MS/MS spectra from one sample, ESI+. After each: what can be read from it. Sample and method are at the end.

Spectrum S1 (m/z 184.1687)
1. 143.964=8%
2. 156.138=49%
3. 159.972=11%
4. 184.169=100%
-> C11H22NO+; most likely C11H21NO as [M+H]+. No structure assigned. Estimated probability 0.92. Elutes at 194 s.
Annotated peaks: 156.138: C9H18NO+; 184.169: C11H22NO+ precursor

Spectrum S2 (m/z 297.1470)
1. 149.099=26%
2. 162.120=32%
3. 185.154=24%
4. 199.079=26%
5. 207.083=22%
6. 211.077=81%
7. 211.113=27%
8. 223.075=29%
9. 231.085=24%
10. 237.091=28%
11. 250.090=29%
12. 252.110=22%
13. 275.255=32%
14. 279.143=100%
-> Unassigned. Elutes at 198 s.

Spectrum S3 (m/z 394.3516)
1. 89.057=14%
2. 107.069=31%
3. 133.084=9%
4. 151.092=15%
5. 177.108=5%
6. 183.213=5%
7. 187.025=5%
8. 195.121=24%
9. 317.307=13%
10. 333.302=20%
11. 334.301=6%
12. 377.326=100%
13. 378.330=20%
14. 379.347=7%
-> C21H48NO5+; most likely C21H44O5 as [M+NH4]+. No structure assigned. Likely class: Organooxygen compounds. Estimated probability 0.95. Elutes at 425 s.
Annotated peaks: 107.069: C4H11O3+; 195.121: C8H19O5+; 317.307: C19H41O3+; 333.302: C19H41O4+; 377.326: C21H45O5+
Chance of each structure for C21H44O5 [M+NH4]+: 2-[2-[2-(2-tridecoxyethoxy)ethoxy]ethoxy]ethanol, CCCCCCCCCCCCCOCCOCCOCCOCCO: 24%; 2-[2-[2-[2-(11-methyldodecoxy)ethoxy]ethoxy]ethoxy]ethanol, CC(C)CCCCCCCCCCOCCOCCOCCOCCO: 10%; CCCCCCCCCC(C)CCOCCOCCOCCOCCO (in silico): 3%; something else: 63%

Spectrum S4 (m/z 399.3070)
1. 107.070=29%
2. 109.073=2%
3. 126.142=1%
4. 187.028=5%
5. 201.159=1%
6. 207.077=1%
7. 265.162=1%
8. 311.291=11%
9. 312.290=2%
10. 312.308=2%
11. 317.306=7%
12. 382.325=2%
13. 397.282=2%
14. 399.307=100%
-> C21H44NaO5+; most likely C21H44O5 as [M+Na]+. No structure assigned. This ion alone may not settle the call. Estimated probability 0.90. Elutes at 427 s.
Annotated peaks: 107.070: C4H11O3+; 317.306: C19H41O3+; 399.307: C21H44NaO5+ precursor

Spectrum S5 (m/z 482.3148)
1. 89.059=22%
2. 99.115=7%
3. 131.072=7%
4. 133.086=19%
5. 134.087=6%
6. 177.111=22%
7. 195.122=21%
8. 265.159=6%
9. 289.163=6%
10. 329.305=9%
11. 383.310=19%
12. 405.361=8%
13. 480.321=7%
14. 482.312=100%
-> Ion formula C23H48NO7S+; adduct and structure open. This ion alone may not settle the call. Estimated probability 0.95. Elutes at 429 s.
Annotated peaks: 89.059: C4H9O2+; 133.086: C6H13O3+; 177.111: C8H17O4+; 195.122: C8H19O5+; 265.159: C19H21O+; 289.163: C14H25O6+; 329.305: C20H41O3+; 482.312: C23H48NO7S+ precursor

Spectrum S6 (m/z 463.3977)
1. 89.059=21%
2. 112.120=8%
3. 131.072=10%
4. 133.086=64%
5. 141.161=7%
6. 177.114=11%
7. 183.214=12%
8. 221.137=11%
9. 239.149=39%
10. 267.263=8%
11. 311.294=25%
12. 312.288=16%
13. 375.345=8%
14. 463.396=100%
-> C26H55O6+; most likely C26H54O6 as [M+H]+. No structure assigned. Estimated probability 0.96. Elutes at 481 s.
Annotated peaks: 239.149: C10H23O6+; 375.345: C22H47O4+; 463.396: C26H55O6+ precursor
Chance of each structure for C26H54O6 [M+H]+: 2-[2-[2-[2-(2-hexadecoxyethoxy)ethoxy]ethoxy]ethoxy]ethanol, CCCCCCCCCCCCCCCCOCCOCCOCCOCCOCCO: 30%; CCCCCCCCOCCOCCOCCOCCOCCOCCCCCCCC: 8%; CCCCCCCCCCOCCOCCOCCOCCOCCOCCCCCC: 6%; CCCCCCCCCCCCOCCOCCOCCOCCOCCOCCCC: 4%; CCCCCCCCC(CCCCCC)COCCOCCOCCOCCOCCO: 4%; something else: 48%

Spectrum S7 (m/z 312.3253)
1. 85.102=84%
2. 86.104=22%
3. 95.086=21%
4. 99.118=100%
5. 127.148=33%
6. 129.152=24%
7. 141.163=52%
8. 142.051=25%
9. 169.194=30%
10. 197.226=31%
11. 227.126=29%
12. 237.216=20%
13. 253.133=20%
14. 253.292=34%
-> Ion formula C20H42NO+; adduct and structure open. Estimated probability 0.91. Elutes at 516 s.
Annotated peaks: 85.102: C6H13+; 95.086: C7H11+; 99.118: C7H15+; 127.148: C9H19+; 141.163: C10H21+; 169.194: C12H25+; 197.226: C14H29+

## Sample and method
Source: Homo sapiens
MS platform: maXis
Preparation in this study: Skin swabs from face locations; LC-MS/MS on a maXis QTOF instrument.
This injection: material: facial skin swab; treatment: Colgate facial cleanser; time: day 14, 0 hours after use
Dataset: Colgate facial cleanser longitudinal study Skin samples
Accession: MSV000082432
